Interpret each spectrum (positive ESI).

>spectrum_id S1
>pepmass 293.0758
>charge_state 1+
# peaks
[265.0816,999] C12H13N2O5+;[293.0781,868] C13H13N2O6+ (precursor);[219.0769,265] C11H11N2O3+;[70.0653,254] C4H8N+;[135.0552,216] C7H7N2O+;[112.0870,178];[187.0500,101] C10H7N2O2+;[86.0965,99];[174.1120,88];[246.1328,82]
[85.0282,81] C4H5O2+;[250.1281,78];[252.0843,77];[218.9335,77];[120.0805,61] C8H10N+;[217.9339,55];[149.0121,54];[247.0718,51] C12H11N2O4+;[109.1007,44];[266.1310,43]
[70.9608,43];[131.0807,43];[72.0809,40];[67.0545,40] C5H7+;[74.0137,37];[53.9537,31]
Annotation: Composition C13H13N2O6+; not identified further. Elutes at 150 s.

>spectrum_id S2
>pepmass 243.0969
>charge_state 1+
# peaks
[171.0764,999] C7H11N2O3+;[225.0867,289] C10H13N2O4+;[153.0658,257] C7H9N2O2+;[102.0914,124] C5H12NO+;[123.1167,50] C9H15+;[86.0965,40];[129.1024,34]
Annotation: Composition C10H15N2O5+; not identified further. Elutes at 152 s.

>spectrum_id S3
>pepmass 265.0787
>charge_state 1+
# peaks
[133.0760,999] C8H9N2+;[265.0802,273] C10H14N2NaO5+ (precursor);[86.0964,90] C5H12N+;[149.0118,64];[223.0491,34];[179.0154,29];[69.0699,28];[84.0806,21]
Annotation: Composition C10H14N2NaO5+; not identified further. This ion alone may not settle the call. Elutes at 152 s.

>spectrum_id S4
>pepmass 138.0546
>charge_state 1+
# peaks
[138.0549,999] C7H8NO2+ (precursor);[94.0651,162] C6H8N+;[56.9651,147];[120.0443,40] C7H6NO+;[95.0490,37] C6H7O+;[128.9507,36];[97.9914,18];[93.0571,15];[55.9346,14];[53.0389,12] C4H5+
[67.0543,9] C5H7+;[108.0443,9] C6H6NO+;[65.0388,8] C5H5+;[88.9682,7]
Annotation: Composition C7H8NO2+; not identified further. Elutes at 153 s.

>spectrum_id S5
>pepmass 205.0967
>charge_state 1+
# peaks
[188.0704,999] C11H10NO2+;[146.0599,566] C9H8NO+;[163.0179,123];[144.0807,87] C10H10N+;[159.0916,63] C10H11N2+;[181.0284,47];[145.0075,37];[132.0807,29] C9H10N+;[170.0602,28] C11H8NO+;[118.0649,22] C8H8N+
Annotation: Neutral formula C11H12N2O2 ([M+H]+); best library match Tryptophan, SMILES NC(Cc1c[nH]c2ccccc12)C(=O)O. The isomer O=C(O)CNCc1c[nH]c2ccccc12 fits about as well. Belongs to Indoles and derivatives. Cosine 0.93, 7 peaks. Elutes at 159 s.

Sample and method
Organism or sample type: Pan troglodytes
Mass spectrometer: Q Exactive
Study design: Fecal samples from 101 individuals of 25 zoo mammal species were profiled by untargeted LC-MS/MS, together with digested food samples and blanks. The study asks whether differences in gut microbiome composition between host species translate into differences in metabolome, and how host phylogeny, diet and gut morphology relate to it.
Extract: 50% methanol
Method: LC-MS/MS, Q Exactive, DDA
Material: feces
Study: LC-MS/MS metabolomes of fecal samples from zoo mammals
